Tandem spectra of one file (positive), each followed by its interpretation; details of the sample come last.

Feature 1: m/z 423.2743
[{55.0552, 25} <C4H7+>; {67.0552, 79} <C5H7+>; {69.0707, 23} <C5H9+>; {79.0550, 59} <C6H7+>; {81.0344, 21} <C5H5O+>; {81.0707, 84} <C6H9+>; {91.0550, 45} <C7H7+>; {93.0705, 65} <C7H9+>; {95.0862, 64} <C7H11+>; {97.0291, 100} <C5H5O2+>; {99.0446, 37} <C5H7O2+>; {105.0705, 39} <C8H9+>; {107.0861, 39} <C8H11+>; {109.1016, 39} <C8H13+>; {119.0861, 32} <C9H11+>; {121.1017, 44} <C9H13+>; {127.0395, 33} <C6H7O3+>; {131.0862, 27} <C10H11+>; {133.1014, 26} <C10H13+>; {135.1172, 29} <C10H15+>; {145.1015, 26} <C11H13+>; {261.2220, 32} <C18H29O+>]
-> Composition C24H39O6+; not identified further. CE 27.5.

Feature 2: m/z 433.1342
[{81.0343, 3}; {85.0290, 6} <C4H5O2+>; {97.0288, 5} <C5H5O2+>; {99.0446, 4} <C5H7O2+>; {103.0394, 5} <C4H7O3+>; {109.0287, 3}; {127.0391, 100} <C6H7O3+>; {145.0495, 4}]
-> Likely formula C18H24O12 ([M+H]+, ion C18H25O12+). CE 27.5.
Candidates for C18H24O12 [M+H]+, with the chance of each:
0.30 Licoagroside B, Cc1occc(=O)c1OC1OC(COC(=O)CC(C)(O)CC(=O)O)C(O)C(O)C1O
0.70 something else

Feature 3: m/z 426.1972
[{69.0344, 9} <C4H5O+>; {86.0608, 19} <C4H8NO+>; {87.0447, 56} <C4H7O2+>; {104.0711, 100} <C4H10NO2+>]
-> Tentative composition C17H32NO11+. CE 27.5.

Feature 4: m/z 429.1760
[{69.0343, 26} <C4H5O+>; {81.0343, 25} <C5H5O+>; {81.0706, 9} <C6H9+>; {85.0291, 47} <C4H5O2+>; {87.0083, 16} <C3H3O3+>; {91.0548, 10} <C7H7+>; {93.0705, 12} <C7H9+>; {95.0497, 20} <C6H7O+>; {97.0290, 19} <C5H5O2+>; {99.0448, 9} <C5H7O2+>; {105.0187, 13} <C3H5O4+>; {105.0703, 11} <C8H9+>; {107.0861, 12} <C8H11+>; {109.0289, 22} <C6H5O2+>; {121.1015, 15} <C9H13+>; {127.0393, 39} <C6H7O3+>; {145.0496, 15} <C6H9O4+>; {145.1012, 15} <C11H13+>; {159.0293, 13} <C6H7O5+>; {163.1120, 100} <C11H15O+>; {201.0551, 21} <C12H9O3+>; {343.0997, 13}]
-> Likely formula C20H28O10 ([M+H]+, ion C20H29O10+). CE 27.5.

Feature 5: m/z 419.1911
[{57.0708, 8} <C4H9+>; {67.0551, 8} <C5H7+>; {69.0343, 23} <C4H5O+>; {81.0343, 21} <C5H5O+>; {85.0291, 37} <C4H5O2+>; {85.0655, 8} <C5H9O+>; {87.0084, 17} <C3H3O3+>; {95.0862, 25} <C7H11+>; {97.0289, 16} <C5H5O2+>; {99.0810, 11} <C6H11O+>; {105.0188, 11} <C3H5O4+>; {107.0859, 8} <C8H11+>; {109.0288, 22} <C6H5O2+>; {109.1016, 13} <C8H13+>; {113.0965, 12} <C7H13O+>; {127.0393, 30} <C6H7O3+>; {135.1170, 13} <C10H15+>; {145.0497, 13} <C6H9O4+>; {153.1275, 100} <C10H17O+>; {159.0291, 14} <C6H7O5+>; {171.1380, 19} <C10H19O2+>; {419.1898, 11} <precursor>]
-> Composition C19H31O10+; not identified further. CE 27.5.

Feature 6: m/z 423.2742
[{55.0552, 31} <C4H7+>; {67.0551, 100} <C5H7+>; {69.0708, 31} <C5H9+>; {79.0550, 75} <C6H7+>; {81.0343, 35} <C5H5O+>; {81.0706, 100} <C6H9+>; {91.0548, 57} <C7H7+>; {93.0705, 90} <C7H9+>; {95.0861, 74} <C7H11+>; {105.0704, 56} <C8H9+>; {107.0860, 52} <C8H11+>; {109.1016, 49} <C8H13+>; {119.0859, 49} <C9H11+>; {121.1014, 49} <C9H13+>; {131.0858, 42} <C10H11+>; {133.1014, 38} <C10H13+>; {135.1170, 38} <C10H15+>; {145.1011, 31} <C11H13+>; {159.1171, 31} <C12H15+>; {369.2431, 31} <C24H33O3+ loss of 3 H2O>; {405.2639, 38} <C24H37O5+ loss of H2O>; {423.2742, 32} <precursor>]
-> Composition C24H39O6+; not identified further. CE 27.5.

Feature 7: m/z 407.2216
[{91.0548, 9} <C7H7+>; {95.0498, 9} <C6H7O+>; {105.0704, 9} <C8H9+>; {119.0860, 12} <C9H11+>; {131.0857, 7} <C10H11+>; {143.0858, 7} <C11H11+>; {145.1013, 7} <C11H13+>; {147.0806, 17} <C10H11O+>; {157.1015, 8} <C12H13+>; {159.0807, 6} <C11H11O+>; {161.0963, 9} <C11H13O+>; {171.1169, 6} <C13H15+>; {173.0964, 8} <C12H13O+>; {185.0965, 6} <C13H13O+>; {199.1119, 18} <C14H15O+>; {213.1276, 16} <C15H17O+>; {343.2066, 6} <C25H27O+ loss of CH2O2 + H2O>; {345.1847, 7} <C24H25O2+ loss of C2H6O2>; {361.2164, 6} <C25H29O2+ loss of CH2O2>; {371.2007, 8} <C26H27O2+ loss of 2 H2O>; {389.2115, 28} <C26H29O3+ loss of H2O>; {407.2220, 100} <precursor>]
-> Composition C26H31O4+; not identified further. CE 27.5.

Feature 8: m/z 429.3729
[{57.0708, 18} <C4H9+>; {67.0552, 5} <C5H7+>; {69.0706, 5} <C5H9+>; {71.0864, 10} <C5H11+>; {81.0706, 8} <C6H9+>; {85.1018, 6} <C6H13+>; {95.0863, 8} <C7H11+>; {107.0860, 6} <C8H11+>; {109.1017, 6} <C8H13+>; {119.0859, 5} <C9H11+>; {121.1016, 5} <C9H13+>; {135.0805, 5} <C9H11O+>; {137.0961, 7} <C9H13O+>; {149.0962, 16} <C10H13O+>; {163.1118, 21} <C11H15O+>; {165.0913, 100} <C10H13O2+>; {175.1116, 5} <C12H15O+>; {177.0909, 11} <C11H13O2+>; {191.1069, 10} <C12H15O2+>; {205.1224, 11} <C13H17O2+>; {219.1384, 5} <C14H19O2+>; {429.3729, 56} <precursor>]
-> Composition C29H49O2+; not identified further. CE 27.5.

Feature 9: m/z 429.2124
[{57.0344, 35} <C3H5O+>; {61.0293, 38} <C2H5O2+>; {67.0552, 33} <C5H7+>; {69.0344, 31} <C4H5O+>; {79.0550, 42} <C6H7+>; {81.0343, 100} <C5H5O+>; {81.0707, 30} <C6H9+>; {85.0291, 54} <C4H5O2+>; {91.0549, 30} <C7H7+>; {93.0705, 32} <C7H9+>; {95.0498, 92} <C6H7O+>; {97.0290, 42} <C5H5O2+>; {123.0444, 52} <C7H7O2+>; {163.1121, 31} <C11H15O+>; {193.1225, 47} <C12H17O2+>; {235.1331, 75} <C14H19O3+>; {267.1590, 39} <C15H23O4+>; {273.1485, 30}; {301.1436, 31} <C18H21O4+>; {309.1696, 48} <C17H25O5+>; {375.1808, 29} <C21H27O6+ loss of 3 H2O>; {429.2132, 33} <precursor>]
-> Composition C21H33O9+; not identified further. CE 27.5.

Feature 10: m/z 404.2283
[{81.0707, 19} <C6H9+>; {85.0292, 79} <C4H5O2+>; {91.0548, 8} <C7H7+>; {95.0861, 5} <C7H11+>; {105.0704, 6} <C8H9+>; {107.0860, 4} <C8H11+>; {109.1017, 9} <C8H13+>; {119.0497, 11} <C8H7O+>; {119.0858, 9} <C9H11+>; {121.1016, 8} <C9H13+>; {123.1172, 100} <C9H15+>; {125.0600, 5} <C7H9O2+>; {147.0444, 9} <C9H7O2+>; {147.1168, 11} <C11H15+>; {149.0960, 6} <C10H13O+>; {175.0392, 22} <C10H7O3+>; {189.1279, 22} <C13H17O+>; {192.0424, 5}; {207.0655, 53} <C11H11O4+>; {207.1383, 73} <C13H19O2+>; {225.0762, 21}; {225.1489, 22} <C13H21O3+>]
-> Likely formula C19H30O8 ([M+NH4]+, ion C19H34NO8+). CE 27.5.

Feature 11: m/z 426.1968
[{59.0499, 7} <C3H7O+>; {69.0344, 16} <C4H5O+>; {71.0499, 7} <C4H7O+>; {81.0342, 17} <C5H5O+>; {85.0291, 73} <C4H5O2+>; {85.0655, 9} <C5H9O+>; {95.0609, 15}; {97.0290, 35} <C5H5O2+>; {99.0446, 40} <C5H7O2+>; {103.0395, 76} <C4H7O3+>; {109.0288, 23} <C6H5O2+>; {117.0551, 6} <C5H9O3+>; {127.0393, 100} <C6H7O3+>; {141.0549, 10} <C7H9O3+>; {143.1071, 13} <C8H15O2+>; {145.0498, 64} <C6H9O4+>; {163.0604, 48} <C6H11O5+>; {178.0498, 11} <C9H8NO3+>; {264.0868, 15}; {271.0819, 12}; {289.0923, 8}; {307.1026, 8} <C12H19O9+>]
-> Likely formula C17H28O11 ([M+NH4]+, ion C17H32NO11+). CE 27.5.

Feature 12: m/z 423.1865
[{61.0294, 13} <C2H5O2+>; {69.0343, 17} <C4H5O+>; {70.0658, 8}; {79.0549, 27} <C6H7+>; {81.0343, 16} <C5H5O+>; {81.0704, 8} <C6H9+>; {85.0291, 82} <C4H5O2+>; {93.0704, 21} <C7H9+>; {97.0290, 22} <C5H5O2+>; {97.0656, 15} <C6H9O+>; {99.0446, 37} <C5H7O2+>; {103.0395, 94} <C4H7O3+>; {109.0289, 19} <C6H5O2+>; {111.0444, 6} <C6H7O2+>; {127.0393, 100} <C6H7O3+>; {139.0755, 51} <C8H11O2+>; {145.0496, 60} <C6H9O4+>; {157.0862, 44} <C8H13O3+>; {163.0605, 44} <C6H11O5+>; {282.1697, 11}; {307.1025, 10} <C12H19O9+>; {405.1263, 8}]
-> Likely formula C18H30O11 ([M+H]+, ion C18H31O11+). Class: Saccharolipids. CE 27.5.

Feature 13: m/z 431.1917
[{79.0548, 28} <C6H7+>; {81.0706, 29} <C6H9+>; {83.0499, 34} <C5H7O+>; {91.0549, 33} <C7H7+>; {93.0705, 44} <C7H9+>; {95.0860, 29} <C7H11+>; {97.0655, 28} <C6H9O+>; {105.0703, 60} <C8H9+>; {107.0860, 35} <C8H11+>; {121.0653, 36} <C8H9O+>; {125.0599, 42} <C7H9O2+>; {143.0705, 27} <C7H11O3+>; {145.1012, 67} <C11H13+>; {159.1166, 26} <C12H15+>; {163.1120, 100} <C11H15O+>; {173.0962, 43} <C12H13O+>; {187.1118, 42} <C13H15O+>; {191.1067, 32} <C12H15O2+>; {205.1232, 26} <C13H17O2+>; {215.1063, 48} <C14H15O2+>; {233.1174, 63} <C14H17O3+>; {251.1277, 30} <C14H19O4+>]
-> Likely formula C20H30O10 ([M+H]+, ion C20H31O10+). CE 27.5.
Candidates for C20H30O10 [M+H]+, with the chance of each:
0.44 CC(C=CC(=O)O)=CC=CCC(OC1OC(CO)C(O)C(O)C1O)C(C)CC(=O)O
0.56 something else

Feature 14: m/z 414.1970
[{53.0394, 5} <C4H5+>; {69.0343, 12} <C4H5O+>; {73.0656, 13} <C4H9O+>; {81.0343, 17} <C5H5O+>; {85.0291, 80} <C4H5O2+>; {97.0290, 25} <C5H5O2+>; {99.0446, 39} <C5H7O2+>; {101.0602, 6} <C5H9O2+>; {103.0395, 97} <C4H7O3+>; {109.0288, 18} <C6H5O2+>; {127.0393, 100} <C6H7O3+>; {131.0495, 7} <C9H7O+>; {145.0497, 60} <C6H9O4+>; {163.0602, 52} <C6H11O5+>; {187.0602, 7} <C8H11O5+>; {205.0707, 5} <C8H13O6+>; {259.1177, 17}; {271.0805, 5}; {289.0920, 7}; {307.1023, 14}; {361.1490, 4}; {379.1596, 5}]
-> Likely formula C16H28O11 ([M+NH4]+, ion C16H32NO11+). CE 27.5.

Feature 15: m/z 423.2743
[{55.0552, 31} <C4H7+>; {67.0551, 99} <C5H7+>; {69.0707, 34} <C5H9+>; {79.0550, 73} <C6H7+>; {81.0342, 25} <C5H5O+>; {81.0706, 100} <C6H9+>; {91.0549, 56} <C7H7+>; {93.0705, 83} <C7H9+>; {95.0862, 79} <C7H11+>; {97.0290, 68} <C5H5O2+>; {99.0446, 32} <C5H7O2+>; {105.0703, 43} <C8H9+>; {107.0860, 61} <C8H11+>; {109.1017, 47} <C8H13+>; {119.0858, 38} <C9H11+>; {121.1015, 44} <C9H13+>; {131.0859, 30} <C10H11+>; {133.1013, 32} <C10H13+>; {135.1169, 34} <C10H15+>; {145.1013, 28} <C11H13+>; {261.2215, 28} <C18H29O+>; {423.2714, 25} <precursor>]
-> Composition C24H39O6+; not identified further. CE 27.5.

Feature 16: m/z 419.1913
[{57.0708, 20} <C4H9+>; {67.0551, 17} <C5H7+>; {69.0343, 33} <C4H5O+>; {69.0707, 14} <C5H9+>; {81.0343, 30} <C5H5O+>; {85.0291, 64} <C4H5O2+>; {87.0083, 28} <C3H3O3+>; {95.0861, 78} <C7H11+>; {97.0289, 21} <C5H5O2+>; {99.0445, 13} <C5H7O2+>; {105.0185, 16} <C3H5O4+>; {107.0860, 15} <C8H11+>; {109.0289, 29} <C6H5O2+>; {109.1016, 21} <C8H13+>; {113.0965, 48} <C7H13O+>; {127.0393, 53} <C6H7O3+>; {135.1170, 31} <C10H15+>; {145.0496, 21} <C6H9O4+>; {153.1275, 100} <C10H17O+>; {155.1433, 25} <C10H19O+>; {159.0295, 19} <C6H7O5+>; {171.1384, 25} <C10H19O2+>]
-> Composition C19H31O10+; not identified further. CE 27.5.

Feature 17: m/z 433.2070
[{69.0344, 10} <C4H5O+>; {71.0500, 21} <C4H7O+>; {79.0550, 12} <C6H7+>; {81.0342, 16} <C5H5O+>; {81.0706, 43} <C6H9+>; {85.0291, 14} <C4H5O2+>; {93.0704, 14} <C7H9+>; {95.0862, 15} <C7H11+>; {97.0654, 14} <C6H9O+>; {109.0289, 14} <C6H5O2+>; {121.1015, 100} <C9H13+>; {123.1172, 26} <C9H15+>; {125.0599, 24} <C7H9O2+>; {125.0963, 16} <C8H13O+>; {127.0392, 21} <C6H7O3+>; {139.1118, 24} <C9H15O+>; {153.0547, 19} <C8H9O3+>; {167.1068, 67} <C10H15O2+>; {185.0814, 34} <C9H13O4+>; {185.1172, 30} <C10H17O3+>; {311.1495, 18} <C16H23O6+>; {329.1596, 44} <C16H25O7+>]
-> Likely formula C20H32O10 ([M+H]+, ion C20H33O10+). CE 27.5.

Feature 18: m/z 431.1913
[{69.0707, 25} <C5H9+>; {79.0549, 25} <C6H7+>; {83.0499, 58} <C5H7O+>; {91.0547, 27} <C7H7+>; {97.0653, 45} <C6H9O+>; {105.0704, 58} <C8H9+>; {109.0653, 43} <C7H9O+>; {121.0653, 42} <C8H9O+>; {125.0600, 100} <C7H9O2+>; {143.0701, 43} <C7H11O3+>; {145.1013, 73} <C11H13+>; {159.1171, 28} <C12H15+>; {169.0863, 46} <C9H13O3+>; {173.0959, 55} <C12H13O+>; {187.1117, 45} <C13H15O+>; {195.0654, 47} <C10H11O4+>; {205.1227, 33} <C13H17O2+>; {213.0758, 39} <C10H13O5+>; {215.1068, 60} <C14H15O2+>; {233.1172, 30} <C14H17O3+>; {251.1286, 49} <C14H19O4+>; {269.1391, 46} <C14H21O5+>]
-> Likely formula C20H30O10 ([M+H]+, ion C20H31O10+). CE 27.5.
Candidates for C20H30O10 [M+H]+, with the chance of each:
0.44 CC(C=CC(=O)O)=CC=CCC(OC1OC(CO)C(O)C(O)C1O)C(C)CC(=O)O
0.56 something else

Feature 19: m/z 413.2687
[{81.0706, 15} <C6H9+>; {91.0548, 11} <C7H7+>; {93.0704, 14} <C7H9+>; {95.0861, 19} <C7H11+>; {105.0703, 13} <C8H9+>; {107.0860, 14} <C8H11+>; {119.0857, 13} <C9H11+>; {121.1015, 12} <C9H13+>; {131.0492, 18} <C9H7O+>; {133.1015, 10} <C10H13+>; {143.0857, 10} <C11H11+>; {145.1012, 15} <C11H13+>; {157.1015, 14} <C12H13+>; {159.1169, 17} <C12H15+>; {173.0965, 11} <C12H13O+>; {183.1168, 15} <C14H15+>; {195.1169, 11} <C15H15+>; {253.1586, 19} <C18H21O+>; {293.1901, 11} <C21H25O+>; {319.2064, 17} <C23H27O+ loss of C3H10O3>; {359.2369, 27} <C26H31O+ loss of 3 H2O>; {377.2475, 100} <C26H33O2+ loss of 2 H2O>]
-> Composition C26H37O4+; not identified further. CE 27.5.

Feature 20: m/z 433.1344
[{69.0342, 3}; {81.0342, 4}; {85.0291, 9} <C4H5O2+>; {87.0083, 5} <C3H3O3+>; {97.0290, 4}; {109.0287, 5} <C6H5O2+>; {110.0366, 7}; {125.0600, 29} <C7H9O2+>; {127.0392, 7} <C6H7O3+>; {139.0392, 6} <C7H7O3+>; {153.0547, 54} <C8H9O3+>; {154.0625, 20} <C8H10O3+•>; {170.0575, 7}; {185.0810, 100} <C9H13O4+>; {209.0808, 5} <C11H13O4+>; {227.0916, 3}]
-> Likely formula C18H24O12 ([M+H]+, ion C18H25O12+). CE 27.5.

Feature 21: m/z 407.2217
[{91.0547, 10} <C7H7+>; {93.0704, 6} <C7H9+>; {95.0498, 6} <C6H7O+>; {105.0703, 7} <C8H9+>; {119.0858, 11} <C9H11+>; {129.0700, 6} <C10H9+>; {131.0856, 8} <C10H11+>; {133.1013, 7} <C10H13+>; {143.0855, 7} <C11H11+>; {145.1012, 6} <C11H13+>; {147.0805, 17} <C10H11O+>; {157.1013, 5} <C12H13+>; {159.0805, 7} <C11H11O+>; {161.0962, 11} <C11H13O+>; {171.0806, 5} <C12H11O+>; {173.0961, 7} <C12H13O+>; {199.1117, 10} <C14H15O+>; {211.1118, 7} <C15H15O+>; {213.1273, 15} <C15H17O+>; {371.2007, 9} <C26H27O2+ loss of 2 H2O>; {389.2111, 34} <C26H29O3+ loss of H2O>; {407.2217, 100} <precursor>]
-> Composition C26H31O4+; not identified further. CE 27.5.

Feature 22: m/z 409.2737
[{67.0552, 27} <C5H7+>; {79.0549, 23} <C6H7+>; {81.0706, 43} <C6H9+>; {91.0549, 43} <C7H7+>; {93.0705, 59} <C7H9+>; {95.0498, 60} <C6H7O+>; {95.0862, 38} <C7H11+>; {105.0703, 100} <C8H9+>; {107.0861, 36} <C8H11+>; {119.0858, 72} <C9H11+>; {121.1013, 23} <C9H13+>; {131.0856, 26} <C10H11+>; {133.1016, 25} <C10H13+>; {143.0853, 25} <C11H11+>; {145.1014, 54} <C11H13+>; {147.1169, 42} <C11H15+>; {151.0753, 26} <C9H11O2+>; {157.1013, 34} <C12H13+>; {165.0910, 41} <C10H13O2+>; {175.1117, 24} <C12H15O+>; {221.1538, 85} <C14H21O2+>; {409.2739, 86} <precursor>]
-> Composition C27H37O3+; not identified further. CE 27.5.

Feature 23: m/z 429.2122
[{57.0345, 31} <C3H5O+>; {61.0293, 28} <C2H5O2+>; {67.0551, 41} <C5H7+>; {79.0550, 36} <C6H7+>; {81.0342, 83} <C5H5O+>; {81.0706, 33} <C6H9+>; {85.0291, 52} <C4H5O2+>; {91.0547, 37} <C7H7+>; {93.0705, 38} <C7H9+>; {95.0498, 100} <C6H7O+>; {97.0289, 39} <C5H5O2+>; {107.0498, 29} <C7H7O+>; {123.0445, 63} <C7H7O2+>; {163.1120, 33} <C11H15O+>; {193.1226, 40} <C12H17O2+>; {211.1322, 28}; {235.1331, 92} <C14H19O3+>; {267.1585, 34}; {273.1487, 32}; {309.1698, 52} <C17H25O5+>; {375.1815, 29} <C21H27O6+ loss of 3 H2O>; {429.2143, 63} <precursor>]
-> Composition C21H33O9+; not identified further. CE 27.5.

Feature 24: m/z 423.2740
[{55.0188, 23} <C3H3O+>; {55.0552, 26} <C4H7+>; {67.0551, 89} <C5H7+>; {69.0343, 40} <C4H5O+>; {79.0550, 75} <C6H7+>; {81.0343, 45} <C5H5O+>; {81.0706, 100} <C6H9+>; {91.0549, 37} <C7H7+>; {93.0705, 78} <C7H9+>; {95.0861, 79} <C7H11+>; {97.0289, 72} <C5H5O2+>; {99.0446, 71} <C5H7O2+>; {105.0703, 32} <C8H9+>; {107.0860, 41} <C8H11+>; {109.0289, 32} <C6H5O2+>; {109.1015, 31} <C8H13+>; {119.0856, 35} <C9H11+>; {121.1015, 43} <C9H13+>; {127.0391, 78} <C6H7O3+>; {131.0859, 24} <C10H11+>; {135.1169, 26} <C10H15+>; {261.2206, 35}]
-> Composition C24H39O6+; not identified further. CE 27.5.

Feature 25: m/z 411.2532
[{81.0342, 42} <C5H5O+>; {91.0548, 32} <C7H7+>; {93.0705, 26} <C7H9+>; {95.0498, 32} <C6H7O+>; {95.0862, 28} <C7H11+>; {105.0704, 40} <C8H9+>; {107.0860, 28} <C8H11+>; {119.0858, 32} <C9H11+>; {131.0859, 28} <C10H11+>; {145.1015, 28} <C11H13+>; {157.1015, 38} <C12H13+>; {161.0962, 29} <C11H13O+>; {169.1015, 32} <C13H13+>; {173.0965, 28} <C12H13O+>; {183.1171, 32} <C14H15+>; {209.1323, 27} <C16H17+>; {231.1383, 44} <C15H19O2+>; {317.1907, 31} <C23H25O+ loss of C3H10O3>; {357.2216, 31} <C26H29O+ loss of 3 H2O>; {375.2323, 100} <C26H31O2+ loss of 2 H2O>; {393.2425, 87} <C26H33O3+ loss of H2O>; {411.2528, 66} <precursor>]
-> Composition C26H35O4+; not identified further. CE 27.5.

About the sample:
Species named by the depositors: Melia azedarach
MS platform: Q Exactive
Dataset: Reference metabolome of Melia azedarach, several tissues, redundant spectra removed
